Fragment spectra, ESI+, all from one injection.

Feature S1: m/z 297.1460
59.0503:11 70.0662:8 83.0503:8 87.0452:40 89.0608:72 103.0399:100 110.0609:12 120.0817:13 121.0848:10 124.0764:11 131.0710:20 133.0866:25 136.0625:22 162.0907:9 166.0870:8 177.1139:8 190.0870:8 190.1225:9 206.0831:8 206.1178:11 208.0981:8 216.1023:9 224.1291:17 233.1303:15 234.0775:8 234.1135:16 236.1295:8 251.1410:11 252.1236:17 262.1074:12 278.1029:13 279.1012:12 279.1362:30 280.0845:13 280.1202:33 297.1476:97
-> Likely formula C14H17NO5 ([M+NH4]+, ion C14H21N2O5+). Elutes at 204 s.
Peak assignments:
  297.1476 = C14H21N2O5+ (precursor)
  280.1202 = C14H18NO5+ (loss of NH3)
  279.1362 = C14H19N2O4+ (loss of H2O)
  262.1074 = C14H16NO4+ (loss of H2O + NH3)
  252.1236 = C13H18NO4+ (loss of CH3NO)
  251.1410 = C13H19N2O3+ (loss of CH2O2)
  236.1295 = C13H18NO3+ (loss of CH3NO2)
  234.1135 = C13H16NO3+ (loss of CH5NO2)
  234.0775 = C12H12NO4+ (loss of C2H9NO)
  233.1303 = C13H17N2O2+ (loss of CH2O2 + H2O)
  224.1291 = C12H18NO3+ (loss of C2H3NO2)
  216.1023 = C13H14NO2+ (loss of CH7NO3)
  208.0981 = C11H14NO3+ (loss of C3H7NO2)
  206.1178 = C12H16NO2+ (loss of C2H5NO3)
  206.0831 = C11H12NO3+ (loss of C3H9NO2)
  190.0870 = C11H12NO2+
  177.1139 = C8H17O4+
  166.0870 = C9H12NO2+
  131.0710 = C6H11O3+
  124.0764 = C7H10NO+
  120.0817 = C8H10N+
  110.0609 = C6H8NO+
  103.0399 = C4H7O3+
  89.0608 = C4H9O2+
  87.0452 = C4H7O2+
  83.0503 = C5H7O+
  70.0662 = C4H8N+
  59.0503 = C3H7O+

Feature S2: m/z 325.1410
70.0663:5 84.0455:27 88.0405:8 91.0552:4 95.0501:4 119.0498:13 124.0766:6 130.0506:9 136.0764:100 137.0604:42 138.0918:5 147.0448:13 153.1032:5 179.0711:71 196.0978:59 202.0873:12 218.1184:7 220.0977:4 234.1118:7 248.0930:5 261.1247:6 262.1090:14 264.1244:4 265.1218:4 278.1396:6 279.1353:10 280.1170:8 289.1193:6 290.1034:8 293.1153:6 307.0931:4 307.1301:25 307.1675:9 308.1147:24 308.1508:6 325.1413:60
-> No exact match. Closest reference: Glutamyltyrosine, NC(CCC(=O)NC(Cc1ccc(O)cc1)C(=O)O)C(=O)O ([M+H]+ 311.1238), shifted by +14.0157 (+CH2). Likely C15H20N2O6, observed as [M+H]+. Treat the relationship as a lead only. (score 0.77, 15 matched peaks). Elutes at 205 s.
Peak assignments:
  325.1413 = C15H21N2O6+ (precursor)
  308.1147 = C15H18NO6+ (loss of NH3)
  307.1301 = C15H19N2O5+ (loss of H2O)
  293.1153 = C14H17N2O5+ (loss of CH4O)
  262.1090 = C14H16NO4+ (loss of CH5NO2)
  248.0930 = C13H14NO4+ (loss of C2H7NO2)
  202.0873 = C12H12NO2+
  196.0978 = C10H14NO3+
  179.0711 = C10H11O3+
  147.0448 = C9H7O2+
  137.0604 = C8H9O2+
  136.0764 = C8H10NO+
  130.0506 = C5H8NO3+
  119.0498 = C8H7O+
  95.0501 = C6H7O+
  91.0552 = C7H7+
  84.0455 = C4H6NO+

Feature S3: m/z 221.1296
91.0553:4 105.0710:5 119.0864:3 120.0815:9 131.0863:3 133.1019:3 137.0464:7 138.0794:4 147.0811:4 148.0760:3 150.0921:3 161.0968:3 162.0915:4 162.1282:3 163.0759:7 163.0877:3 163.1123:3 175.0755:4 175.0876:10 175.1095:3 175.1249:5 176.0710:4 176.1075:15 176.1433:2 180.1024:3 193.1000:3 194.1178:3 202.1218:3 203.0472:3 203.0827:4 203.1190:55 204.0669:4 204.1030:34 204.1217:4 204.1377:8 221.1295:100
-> Likely formula C12H16N2O2 ([M+H]+, ion C12H17N2O2+). Elutes at 205 s.
Peak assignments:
  221.1295 = C12H17N2O2+ (precursor)
  204.1030 = C12H14NO2+ (loss of NH3)
  203.1190 = C12H15N2O+ (loss of H2O)
  194.1178 = C11H16NO2+ (loss of HCN)
  180.1024 = C10H14NO2+ (loss of C2H3N)
  176.1075 = C11H14NO+ (loss of CH3NO)
  176.0710 = C10H10NO2+ (loss of C2H7N)
  175.1249 = C11H15N2+ (loss of CH2O2)
  175.0876 = C10H11N2O+ (loss of C2H6O)
  175.0755 = C11H11O2+ (loss of CH6N2)
  163.1123 = C11H15O+ (loss of CH2N2O)
  163.0877 = C9H11N2O+ (loss of C3H6O)
  163.0759 = C10H11O2+ (loss of C2H6N2)
  162.1282 = C11H16N+ (loss of CHNO2)
  162.0915 = C10H12NO+ (loss of C2H5NO)
  161.0968 = C11H13O+ (loss of CH4N2O)
  150.0921 = C9H12NO+ (loss of C3H5NO)
  148.0760 = C9H10NO+ (loss of C3H7NO)
  147.0811 = C10H11O+ (loss of C2H6N2O)
  131.0863 = C10H11+ (loss of C2H6N2O2)
  120.0815 = C8H10N+
  119.0864 = C9H11+
  105.0710 = C8H9+
  91.0553 = C7H7+

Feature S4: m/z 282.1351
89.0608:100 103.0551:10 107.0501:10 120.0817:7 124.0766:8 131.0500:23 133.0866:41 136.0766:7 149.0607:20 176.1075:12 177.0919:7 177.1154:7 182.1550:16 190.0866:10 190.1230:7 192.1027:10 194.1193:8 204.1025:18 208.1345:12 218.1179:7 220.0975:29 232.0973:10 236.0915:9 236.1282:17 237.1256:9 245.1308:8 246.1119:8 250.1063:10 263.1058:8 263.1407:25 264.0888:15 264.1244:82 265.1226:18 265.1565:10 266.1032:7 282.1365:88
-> Likely formula C14H19NO5 ([M+H]+, ion C14H20NO5+). Elutes at 206 s.
Peak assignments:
  282.1365 = C14H20NO5+ (precursor)
  266.1032 = C13H16NO5+ (loss of CH4)
  264.1244 = C14H18NO4+ (loss of H2O)
  236.1282 = C13H18NO3+ (loss of CH2O2)
  232.0973 = C13H14NO3+ (loss of CH6O2)
  220.0975 = C12H14NO3+ (loss of C2H6O2)
  218.1179 = C13H16NO2+ (loss of CH2O2 + H2O)
  208.1345 = C12H18NO2+ (loss of C2H2O3)
  204.1025 = C12H14NO2+ (loss of C2H6O3)
  194.1193 = C11H16NO2+ (loss of C3H4O3)
  192.1027 = C11H14NO2+ (loss of C3H6O3)
  190.1230 = C12H16NO+ (loss of C2H4O4)
  190.0866 = C11H12NO2+ (loss of C3H8O3)
  182.1550 = C11H20NO+ (loss of C3O4)
  177.0919 = C11H13O2+
  176.1075 = C11H14NO+
  149.0607 = C9H9O2+
  136.0766 = C8H10NO+
  131.0500 = C9H7O+
  124.0766 = C7H10NO+
  120.0817 = C8H10N+
  107.0501 = C7H7O+
  103.0551 = C8H7+
  89.0608 = C4H9O2+

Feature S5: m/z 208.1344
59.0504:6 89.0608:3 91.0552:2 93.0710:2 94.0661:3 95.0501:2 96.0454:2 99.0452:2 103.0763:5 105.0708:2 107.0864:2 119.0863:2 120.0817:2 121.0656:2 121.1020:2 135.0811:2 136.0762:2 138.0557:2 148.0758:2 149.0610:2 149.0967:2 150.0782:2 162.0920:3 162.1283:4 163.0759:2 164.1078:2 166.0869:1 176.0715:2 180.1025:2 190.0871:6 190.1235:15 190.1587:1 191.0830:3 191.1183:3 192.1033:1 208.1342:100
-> Composition C12H18NO2+; not identified further. Elutes at 207 s.
Peak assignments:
  208.1342 = C12H18NO2+ (precursor)
  192.1033 = C11H14NO2+ (loss of CH4)
  190.1235 = C12H16NO+ (loss of H2O)
  180.1025 = C10H14NO2+ (loss of C2H4)
  166.0869 = C9H12NO2+ (loss of C3H6)
  164.1078 = C10H14NO+ (loss of C2H4O)
  163.0759 = C10H11O2+ (loss of C2H7N)
  162.1283 = C11H16N+ (loss of CH2O2)
  162.0920 = C10H12NO+ (loss of C2H6O)
  149.0967 = C10H13O+ (loss of C2H5NO)
  149.0610 = C9H9O2+ (loss of C3H9N)
  148.0758 = C9H10NO+ (loss of C3H8O)
  138.0557 = C7H8NO2+ (loss of C5H10)
  136.0762 = C8H10NO+ (loss of C4H8O)
  121.0656 = C8H9O+ (loss of C4H9NO)
  120.0817 = C8H10N+ (loss of C4H8O2)
  119.0863 = C9H11+ (loss of C3H7NO2)
  107.0864 = C8H11+
  105.0708 = C8H9+
  103.0763 = C5H11O2+
  99.0452 = C5H7O2+
  96.0454 = C5H6NO+
  95.0501 = C6H7O+
  94.0661 = C6H8N+
  93.0710 = C7H9+
  91.0552 = C7H7+
  59.0504 = C3H7O+

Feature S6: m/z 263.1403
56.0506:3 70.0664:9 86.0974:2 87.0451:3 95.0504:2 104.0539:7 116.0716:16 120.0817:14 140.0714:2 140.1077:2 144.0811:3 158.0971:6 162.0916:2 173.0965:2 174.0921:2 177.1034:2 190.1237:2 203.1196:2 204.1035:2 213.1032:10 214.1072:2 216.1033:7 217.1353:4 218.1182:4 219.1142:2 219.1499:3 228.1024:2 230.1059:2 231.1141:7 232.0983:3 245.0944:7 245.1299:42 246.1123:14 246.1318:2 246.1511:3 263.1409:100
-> Composition C14H19N2O3+; not identified further. Elutes at 207 s.
Peak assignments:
  263.1409 = C14H19N2O3+ (precursor)
  245.1299 = C14H17N2O2+ (loss of H2O)
  232.0983 = C13H14NO3+ (loss of CH5N)
  231.1141 = C13H15N2O2+ (loss of CH4O)
  228.1024 = C14H14NO2+ (loss of H2O + NH3)
  219.1499 = C13H19N2O+ (loss of CO2)
  219.1142 = C12H15N2O2+ (loss of C2H4O)
  218.1182 = C13H16NO2+ (loss of CH3NO)
  217.1353 = C13H17N2O+ (loss of CH2O2)
  216.1033 = C13H14NO2+ (loss of CH5NO)
  213.1032 = C13H13N2O+ (loss of CH6O2)
  204.1035 = C12H14NO2+ (loss of C2H5NO)
  203.1196 = C12H15N2O+ (loss of C2H4O2)
  190.1237 = C12H16NO+ (loss of C2H3NO2)
  177.1034 = C10H13N2O+ (loss of C4H6O2)
  174.0921 = C11H12NO+ (loss of C3H7NO2)
  173.0965 = C12H13O+ (loss of C2H6N2O2)
  162.0916 = C10H12NO+
  158.0971 = C11H12N+
  144.0811 = C10H10N+
  140.1077 = C8H14NO+
  140.0714 = C7H10NO2+
  120.0817 = C8H10N+
  116.0716 = C5H10NO2+
  95.0504 = C6H7O+
  87.0451 = C4H7O2+
  86.0974 = C5H12N+
  70.0664 = C4H8N+
  56.0506 = C3H6N+

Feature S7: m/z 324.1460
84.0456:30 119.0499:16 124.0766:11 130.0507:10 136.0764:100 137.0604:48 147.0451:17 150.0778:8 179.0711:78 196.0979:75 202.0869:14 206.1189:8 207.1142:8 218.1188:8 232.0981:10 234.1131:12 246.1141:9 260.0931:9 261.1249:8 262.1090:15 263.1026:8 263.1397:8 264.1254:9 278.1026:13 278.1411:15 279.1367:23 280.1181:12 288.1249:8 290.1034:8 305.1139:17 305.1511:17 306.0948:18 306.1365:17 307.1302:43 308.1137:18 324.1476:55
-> Likely formula C16H21NO6 ([M+H]+, ion C16H22NO6+). Likely class: Carboxylic acids and derivatives. Elutes at 207 s.
Peak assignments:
  324.1476 = C16H22NO6+ (precursor)
  308.1137 = C15H18NO6+ (loss of CH4)
  306.1365 = C16H20NO5+ (loss of H2O)
  290.1034 = C15H16NO5+ (loss of CH6O)
  288.1249 = C16H18NO4+ (loss of 2 H2O)
  280.1181 = C14H18NO5+ (loss of C2H4O)
  278.1411 = C15H20NO4+ (loss of CH2O2)
  278.1026 = C14H16NO5+ (loss of C2H6O)
  264.1254 = C14H18NO4+ (loss of C2H4O2)
  262.1090 = C14H16NO4+ (loss of C2H6O2)
  260.0931 = C14H14NO4+ (loss of C2H8O2)
  246.1141 = C14H16NO3+ (loss of C2H6O3)
  234.1131 = C13H16NO3+ (loss of C3H6O3)
  232.0981 = C13H14NO3+ (loss of C3H8O3)
  218.1188 = C13H16NO2+
  206.1189 = C12H16NO2+
  202.0869 = C12H12NO2+
  196.0979 = C10H14NO3+
  179.0711 = C10H11O3+
  150.0778 = C5H12NO4+
  147.0451 = C9H7O2+
  137.0604 = C8H9O2+
  136.0764 = C8H10NO+
  130.0507 = C5H8NO3+
  124.0766 = C7H10NO+
  119.0499 = C8H7O+
  84.0456 = C4H6NO+

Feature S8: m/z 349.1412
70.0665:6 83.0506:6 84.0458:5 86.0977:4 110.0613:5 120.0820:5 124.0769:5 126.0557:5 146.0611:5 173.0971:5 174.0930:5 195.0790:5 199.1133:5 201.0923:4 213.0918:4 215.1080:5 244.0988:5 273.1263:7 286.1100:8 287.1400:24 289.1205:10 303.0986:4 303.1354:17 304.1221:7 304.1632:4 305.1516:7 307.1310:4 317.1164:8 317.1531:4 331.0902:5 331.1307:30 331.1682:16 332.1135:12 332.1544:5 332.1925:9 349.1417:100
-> Composition C17H21N2O6+; not identified further. Elutes at 211 s.
Peak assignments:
  349.1417 = C17H21N2O6+ (precursor)
  332.1135 = C17H18NO6+ (loss of NH3)
  331.1307 = C17H19N2O5+ (loss of H2O)
  317.1164 = C16H17N2O5+ (loss of CH4O)
  307.1310 = C15H19N2O5+ (loss of C2H2O)
  305.1516 = C16H21N2O4+ (loss of CO2)
  303.1354 = C16H19N2O4+ (loss of CH2O2)
  303.0986 = C15H15N2O5+ (loss of C2H6O)
  289.1205 = C15H17N2O4+ (loss of C2H4O2)
  287.1400 = C16H19N2O3+ (loss of CH2O3)
  286.1100 = C16H16NO4+ (loss of CH5NO2)
  273.1263 = C15H17N2O3+ (loss of C2H4O3)
  244.0988 = C14H14NO3+
  215.1080 = C14H15O2+
  213.0918 = C14H13O2+
  201.0923 = C13H13O2+
  199.1133 = C14H15O+
  174.0930 = C11H12NO+
  173.0971 = C12H13O+
  146.0611 = C9H8NO+
  126.0557 = C6H8NO2+
  124.0769 = C7H10NO+
  120.0820 = C8H10N+
  110.0613 = C6H8NO+
  86.0977 = C5H12N+
  84.0458 = C4H6NO+
  83.0506 = C5H7O+
  70.0665 = C4H8N+

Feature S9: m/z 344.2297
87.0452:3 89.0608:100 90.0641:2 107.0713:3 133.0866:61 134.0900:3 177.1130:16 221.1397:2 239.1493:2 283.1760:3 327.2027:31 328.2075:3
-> C14H30O8, seen as [M+NH4]+; assigned to heptaethylene glycol, OCCOCCOCCOCCOCCOCCOCCO. Likely class: Organooxygen compounds. Elutes at 211 s.
Peak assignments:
  327.2027 = C14H31O8+ (loss of NH3)
  177.1130 = C8H17O4+ (piece *CCOCCOCCOCCO)
  89.0608 = C4H9O2+ (piece *CCOCCO)
Structure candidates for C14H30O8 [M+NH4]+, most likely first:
  heptaethylene glycol, OCCOCCOCCOCCOCCOCCOCCO, p=96%
  other, p=4%

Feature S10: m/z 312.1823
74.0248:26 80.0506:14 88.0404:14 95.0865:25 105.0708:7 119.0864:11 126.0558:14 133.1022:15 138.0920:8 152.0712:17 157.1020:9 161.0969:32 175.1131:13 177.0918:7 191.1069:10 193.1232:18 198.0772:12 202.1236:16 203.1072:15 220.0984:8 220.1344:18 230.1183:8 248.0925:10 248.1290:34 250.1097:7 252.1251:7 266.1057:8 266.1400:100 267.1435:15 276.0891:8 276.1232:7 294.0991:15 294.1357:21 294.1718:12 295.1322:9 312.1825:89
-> Composition C16H26NO5+; not identified further. Elutes at 213 s.
Peak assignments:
  312.1825 = C16H26NO5+ (precursor)
  294.1718 = C16H24NO4+ (loss of H2O)
  266.1400 = C14H20NO4+ (loss of C2H6O)
  252.1251 = C13H18NO4+ (loss of C3H8O)
  250.1097 = C13H16NO4+ (loss of C3H10O)
  248.1290 = C14H18NO3+ (loss of C2H8O2)
  230.1183 = C14H16NO2+ (loss of C2H10O3)
  220.1344 = C13H18NO2+ (loss of C3H8O3)
  203.1072 = C13H15O2+
  202.1236 = C13H16NO+
  198.0772 = C9H12NO4+
  193.1232 = C12H17O2+
  191.1069 = C12H15O2+
  177.0918 = C11H13O2+
  175.1131 = C12H15O+
  161.0969 = C11H13O+
  157.1020 = C12H13+
  152.0712 = C8H10NO2+
  138.0920 = C8H12NO+
  126.0558 = C6H8NO2+
  119.0864 = C9H11+
  105.0708 = C8H9+
  95.0865 = C7H11+
  88.0404 = C3H6NO2+
  80.0506 = C5H6N+
  74.0248 = C2H4NO2+

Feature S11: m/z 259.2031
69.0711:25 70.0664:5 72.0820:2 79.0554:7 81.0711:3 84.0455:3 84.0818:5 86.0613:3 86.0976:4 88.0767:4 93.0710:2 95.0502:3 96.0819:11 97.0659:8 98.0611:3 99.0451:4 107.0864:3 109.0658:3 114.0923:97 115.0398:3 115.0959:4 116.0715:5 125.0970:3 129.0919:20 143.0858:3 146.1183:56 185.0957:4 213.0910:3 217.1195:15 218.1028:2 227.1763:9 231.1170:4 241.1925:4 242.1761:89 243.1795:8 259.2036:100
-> Likely formula C13H26N2O3 ([M+H]+, ion C13H27N2O3+). Likely class: Fatty Acyls. Elutes at 213 s.
Peak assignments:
  259.2036 = C13H27N2O3+ (precursor)
  242.1761 = C13H24NO3+ (loss of NH3)
  227.1763 = C12H23N2O2+ (loss of CH4O)
  146.1183 = C7H16NO2+
  129.0919 = C7H13O2+
  116.0715 = C5H10NO2+
  114.0923 = C6H12NO+
  99.0451 = C5H7O2+
  97.0659 = C6H9O+
  96.0819 = C6H10N+
  86.0976 = C5H12N+
  84.0818 = C5H10N+
  79.0554 = C6H7+
  70.0664 = C4H8N+
  69.0711 = C5H9+
Structure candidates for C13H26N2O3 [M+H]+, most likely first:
  methyl 6-(6-aminohexanoylamino)hexanoate, COC(=O)CCCCCNC(=O)CCCCCN (in silico), p=14%
  other, p=86%

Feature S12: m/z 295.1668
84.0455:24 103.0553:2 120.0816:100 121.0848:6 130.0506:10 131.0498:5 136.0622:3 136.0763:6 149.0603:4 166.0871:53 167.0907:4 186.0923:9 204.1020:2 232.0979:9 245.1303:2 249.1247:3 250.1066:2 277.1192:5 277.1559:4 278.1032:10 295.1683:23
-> Likely formula C15H22N2O4 ([M+H]+, ion C15H23N2O4+). Likely class: Carboxylic acids and derivatives. Elutes at 213 s.
Peak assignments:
  295.1683 = C15H23N2O4+ (precursor)
  277.1559 = C15H21N2O3+ (loss of H2O)
  232.0979 = C13H14NO3+ (loss of C2H9NO)
  186.0923 = C12H12NO+
  166.0871 = C9H12NO2+
  149.0603 = C9H9O2+
  136.0763 = C8H10NO+
  131.0498 = C9H7O+
  130.0506 = C5H8NO3+
  120.0816 = C8H10N+
  84.0455 = C4H6NO+

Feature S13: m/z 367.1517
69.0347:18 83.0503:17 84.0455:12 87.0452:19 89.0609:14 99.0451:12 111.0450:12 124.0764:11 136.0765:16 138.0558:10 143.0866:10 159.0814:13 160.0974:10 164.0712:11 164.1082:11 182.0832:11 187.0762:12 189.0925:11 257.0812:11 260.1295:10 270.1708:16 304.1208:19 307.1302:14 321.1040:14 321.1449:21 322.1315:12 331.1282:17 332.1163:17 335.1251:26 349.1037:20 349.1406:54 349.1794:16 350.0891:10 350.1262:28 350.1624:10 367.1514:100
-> Ion formula probably C17H23N2O7+. Elutes at 214 s.
Peak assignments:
  367.1514 = C17H23N2O7+ (precursor)
  350.1262 = C17H20NO7+ (loss of NH3)
  349.1406 = C17H21N2O6+ (loss of H2O)
  335.1251 = C16H19N2O6+ (loss of CH4O)
  332.1163 = C17H18NO6+ (loss of H2O + NH3)
  322.1315 = C16H20NO6+ (loss of CH3NO)
  321.1449 = C16H21N2O5+ (loss of CH2O2)
  307.1302 = C15H19N2O5+ (loss of C2H4O2)
  304.1208 = C16H18NO5+ (loss of CH5NO2)
  260.1295 = C15H18NO3+
  257.0812 = C15H13O4+
  189.0925 = C12H13O2+
  187.0762 = C12H11O2+
  182.0832 = C9H12NO3+
  164.1082 = C10H14NO+
  164.0712 = C9H10NO2+
  160.0974 = C7H14NO3+
  159.0814 = C11H11O+
  143.0866 = C11H11+
  138.0558 = C7H8NO2+
  136.0765 = C8H10NO+
  124.0764 = C7H10NO+
  111.0450 = C6H7O2+
  99.0451 = C5H7O2+
  89.0609 = C4H9O2+
  87.0452 = C4H7O2+
  84.0455 = C4H6NO+
  83.0503 = C5H7O+
  69.0347 = C4H5O+

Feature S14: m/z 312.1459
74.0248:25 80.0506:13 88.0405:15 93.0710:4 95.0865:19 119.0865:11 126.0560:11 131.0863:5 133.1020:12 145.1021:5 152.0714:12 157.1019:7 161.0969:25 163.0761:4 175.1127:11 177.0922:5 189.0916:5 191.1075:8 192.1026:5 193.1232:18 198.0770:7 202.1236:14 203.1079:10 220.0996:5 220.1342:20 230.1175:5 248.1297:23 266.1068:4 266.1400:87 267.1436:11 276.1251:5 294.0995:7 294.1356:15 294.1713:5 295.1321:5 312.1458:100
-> [M+H]+ of 3-Pyrrolidineacetic acid, 2-carboxy-4-[(1Z,3E,5R)-5-carboxy-1-methyl-1,3-hexadien-1-yl]-, (2S,3S,4S)- (C15H21NO6); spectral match. CC(=CC=CC(C)C(=O)O)C1CNC(C(=O)O)C1CC(=O)O. Class: Carboxylic acids and derivatives. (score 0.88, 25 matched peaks). Elutes at 214 s.
Peak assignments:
  312.1458 = C15H22NO6+ (precursor)
  294.1356 = C15H20NO5+ (loss of H2O)
  276.1251 = C15H18NO4+ (loss of 2 H2O)
  266.1400 = C14H20NO4+ (loss of CH2O2)
  248.1297 = C14H18NO3+ (loss of CH2O2 + H2O)
  220.1342 = C13H18NO2+ (loss of C2H4O4)
  203.1079 = C13H15O2+
  202.1236 = C13H16NO+
  198.0770 = C9H12NO4+
  193.1232 = C12H17O2+
  192.1026 = C11H14NO2+
  191.1075 = C12H15O2+
  175.1127 = C12H15O+
  161.0969 = C11H13O+
  157.1019 = C12H13+
  152.0714 = C8H10NO2+
  145.1021 = C11H13+
  126.0560 = C6H8NO2+
  119.0865 = C9H11+
  95.0865 = C7H11+
  88.0405 = C3H6NO2+
  80.0506 = C5H6N+
  74.0248 = C2H4NO2+

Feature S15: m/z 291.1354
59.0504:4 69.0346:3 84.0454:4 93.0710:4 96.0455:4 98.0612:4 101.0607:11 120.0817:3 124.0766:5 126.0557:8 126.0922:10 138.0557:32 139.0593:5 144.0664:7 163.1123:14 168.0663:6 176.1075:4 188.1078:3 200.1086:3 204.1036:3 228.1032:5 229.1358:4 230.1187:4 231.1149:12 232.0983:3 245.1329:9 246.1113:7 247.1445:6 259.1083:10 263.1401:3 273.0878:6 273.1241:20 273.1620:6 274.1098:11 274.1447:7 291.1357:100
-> Composition C15H19N2O4+; not identified further. Elutes at 215 s.
Peak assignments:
  291.1357 = C15H19N2O4+ (precursor)
  274.1098 = C15H16NO4+ (loss of NH3)
  273.1241 = C15H17N2O3+ (loss of H2O)
  263.1401 = C14H19N2O3+ (loss of CO)
  259.1083 = C14H15N2O3+ (loss of CH4O)
  247.1445 = C14H19N2O2+ (loss of CO2)
  232.0983 = C13H14NO3+ (loss of C2H5NO)
  231.1149 = C13H15N2O2+ (loss of C2H4O2)
  230.1187 = C14H16NO2+ (loss of CH3NO2)
  229.1358 = C14H17N2O+ (loss of CH2O3)
  228.1032 = C14H14NO2+ (loss of CH5NO2)
  204.1036 = C12H14NO2+ (loss of C3H5NO2)
  200.1086 = C13H14NO+ (loss of C2H5NO3)
  188.1078 = C12H14NO+
  176.1075 = C11H14NO+
  168.0663 = C8H10NO3+
  163.1123 = C11H15O+
  144.0664 = C6H10NO3+
  138.0557 = C7H8NO2+
  126.0922 = C7H12NO+
  126.0557 = C6H8NO2+
  124.0766 = C7H10NO+
  120.0817 = C8H10N+
  101.0607 = C5H9O2+
  98.0612 = C5H8NO+
  96.0455 = C5H6NO+
  93.0710 = C7H9+
  84.0454 = C4H6NO+
  69.0346 = C4H5O+
  59.0504 = C3H7O+

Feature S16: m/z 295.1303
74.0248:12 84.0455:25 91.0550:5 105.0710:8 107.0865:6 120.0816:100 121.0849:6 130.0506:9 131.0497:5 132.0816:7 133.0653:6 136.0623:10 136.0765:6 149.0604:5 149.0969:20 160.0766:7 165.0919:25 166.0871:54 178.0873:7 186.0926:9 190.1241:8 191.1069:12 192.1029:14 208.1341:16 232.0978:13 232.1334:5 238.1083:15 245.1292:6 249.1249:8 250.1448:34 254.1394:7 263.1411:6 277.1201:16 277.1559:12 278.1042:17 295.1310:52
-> Glutamylphenylalanine, NC(CCC(=O)NC(Cc1ccccc1)C(=O)O)C(=O)O or a close isomer (C14H18N2O5, [M+H]+). Likely class: Carboxylic acids and derivatives. Elutes at 216 s.
Peak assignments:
  295.1310 = C14H19N2O5+ (precursor)
  278.1042 = C14H16NO5+ (loss of NH3)
  277.1201 = C14H17N2O4+ (loss of H2O)
  249.1249 = C13H17N2O3+ (loss of CH2O2)
  238.1083 = C12H16NO4+ (loss of C2H3NO)
  232.0978 = C13H14NO3+ (loss of CH5NO2)
  208.1341 = C12H18NO2+ (loss of C2HNO3)
  192.1029 = C11H14NO2+
  191.1069 = C12H15O2+
  190.1241 = C12H16NO+
  186.0926 = C12H12NO+
  178.0873 = C10H12NO2+
  166.0871 = C9H12NO2+
  165.0919 = C10H13O2+
  160.0766 = C10H10NO+
  149.0969 = C10H13O+
  149.0604 = C9H9O2+
  136.0765 = C8H10NO+
  133.0653 = C9H9O+
  132.0816 = C9H10N+
  131.0497 = C9H7O+
  130.0506 = C5H8NO3+
  120.0816 = C8H10N+
  107.0865 = C8H11+
  105.0710 = C8H9+
  91.0550 = C7H7+
  84.0455 = C4H6NO+
  74.0248 = C2H4NO2+
Structure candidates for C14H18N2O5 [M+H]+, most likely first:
  Glutamylphenylalanine, NC(CCC(=O)NC(Cc1ccccc1)C(=O)O)C(=O)O, p=42%
  other, p=58%

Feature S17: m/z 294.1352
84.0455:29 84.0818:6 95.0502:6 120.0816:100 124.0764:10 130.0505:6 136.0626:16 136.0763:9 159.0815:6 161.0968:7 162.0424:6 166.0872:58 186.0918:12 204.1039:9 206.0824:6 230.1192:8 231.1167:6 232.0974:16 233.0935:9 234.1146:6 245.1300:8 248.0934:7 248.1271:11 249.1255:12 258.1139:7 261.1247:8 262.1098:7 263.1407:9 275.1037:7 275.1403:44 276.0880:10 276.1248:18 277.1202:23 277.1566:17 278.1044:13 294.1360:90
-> Likely formula C15H19NO5 ([M+H]+, ion C15H20NO5+). Likely class: Carboxylic acids and derivatives. Elutes at 217 s.
Peak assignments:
  294.1360 = C15H20NO5+ (precursor)
  278.1044 = C14H16NO5+ (loss of CH4)
  276.1248 = C15H18NO4+ (loss of H2O)
  262.1098 = C14H16NO4+ (loss of CH4O)
  258.1139 = C15H16NO3+ (loss of 2 H2O)
  248.0934 = C13H14NO4+ (loss of C2H6O)
  234.1146 = C13H16NO3+ (loss of C2H4O2)
  232.0974 = C13H14NO3+ (loss of C2H6O2)
  230.1192 = C14H16NO2+ (loss of CH2O2 + H2O)
  206.0824 = C11H12NO3+ (loss of C4H8O2)
  204.1039 = C12H14NO2+ (loss of C3H6O3)
  186.0918 = C12H12NO+
  166.0872 = C9H12NO2+
  161.0968 = C11H13O+
  159.0815 = C11H11O+
  136.0763 = C8H10NO+
  130.0505 = C5H8NO3+
  124.0764 = C7H10NO+
  120.0816 = C8H10N+
  95.0502 = C6H7O+
  84.0818 = C5H10N+
  84.0455 = C4H6NO+
Structure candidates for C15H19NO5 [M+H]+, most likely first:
  6-[(1-carboxy-2-phenylethyl)amino]-6-oxohexanoic acid, O=C(O)CCCCC(=O)NC(Cc1ccccc1)C(=O)O (in silico), p=11%
  other, p=89%

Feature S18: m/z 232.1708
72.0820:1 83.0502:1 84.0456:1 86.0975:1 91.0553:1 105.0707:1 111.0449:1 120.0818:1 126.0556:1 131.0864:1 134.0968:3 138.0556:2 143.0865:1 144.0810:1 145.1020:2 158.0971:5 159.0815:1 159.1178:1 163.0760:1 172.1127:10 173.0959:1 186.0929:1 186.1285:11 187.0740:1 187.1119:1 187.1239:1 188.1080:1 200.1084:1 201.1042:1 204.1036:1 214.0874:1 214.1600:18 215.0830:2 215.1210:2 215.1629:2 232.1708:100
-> Likely formula C15H21NO ([M+H]+, ion C15H22NO+). Elutes at 218 s.
Peak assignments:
  232.1708 = C15H22NO+ (precursor)
  214.1600 = C15H20N+ (loss of H2O)
  188.1080 = C12H14NO+ (loss of C3H8)
  187.1119 = C13H15O+ (loss of C2H7N)
  186.1285 = C13H16N+ (loss of C2H6O)
  172.1127 = C12H14N+ (loss of C3H8O)
  159.1178 = C12H15+ (loss of C3H7NO)
  159.0815 = C11H11O+ (loss of C4H11N)
  158.0971 = C11H12N+ (loss of C4H10O)
  145.1020 = C11H13+ (loss of C4H9NO)
  144.0810 = C10H10N+ (loss of C5H12O)
  143.0865 = C11H11+ (loss of C4H11NO)
  134.0968 = C9H12N+ (loss of C6H10O)
  131.0864 = C10H11+
  120.0818 = C8H10N+
  105.0707 = C8H9+
  91.0553 = C7H7+
  86.0975 = C5H12N+
  84.0456 = C4H6NO+
  83.0502 = C5H7O+
  72.0820 = C4H10N+

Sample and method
Source given for the study: environmental samples
Study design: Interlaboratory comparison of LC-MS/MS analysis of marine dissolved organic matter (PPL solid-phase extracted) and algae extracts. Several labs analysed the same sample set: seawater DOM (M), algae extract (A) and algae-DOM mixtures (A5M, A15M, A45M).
Material: algae extract 45% in marine DOM
Method: laboratory 12
Extract: PPL solid-phase extraction
Title: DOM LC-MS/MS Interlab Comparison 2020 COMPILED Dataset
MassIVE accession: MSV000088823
